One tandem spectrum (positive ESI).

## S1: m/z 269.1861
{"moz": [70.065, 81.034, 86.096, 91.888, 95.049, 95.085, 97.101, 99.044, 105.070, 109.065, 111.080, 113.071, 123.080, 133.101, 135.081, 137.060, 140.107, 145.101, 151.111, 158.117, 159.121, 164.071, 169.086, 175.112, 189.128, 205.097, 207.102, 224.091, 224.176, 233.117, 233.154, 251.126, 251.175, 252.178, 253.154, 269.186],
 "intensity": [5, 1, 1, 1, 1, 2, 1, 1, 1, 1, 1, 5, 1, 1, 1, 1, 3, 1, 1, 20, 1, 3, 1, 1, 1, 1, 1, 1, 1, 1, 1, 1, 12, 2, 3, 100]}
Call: Tentative composition C14H25N2O3+. Estimated probability 0.65. It comes off at 2.3 min.
Fragment ions: 269.186: C14H25N2O3+ precursor; 253.154: C13H21N2O3+ loss of CH4; 251.175: C14H23N2O2+ loss of H2O; 189.128: C13H17O+ loss of CH8N2O2; 175.112: C12H15O+ loss of C2H10N2O2; 158.117: C8H16NO2+; 140.107: C8H14NO+; 137.060: C8H9O2+; 135.081: C9H11O+; 133.101: C10H13+; 123.080: C8H11O+; 113.071: C5H9N2O+; 111.080: C7H11O+; 109.065: C7H9O+; 99.044: C5H7O2+; 95.085: C7H11+; 86.096: C5H12N+; 81.034: C5H5O+; 70.065: C4H8N+
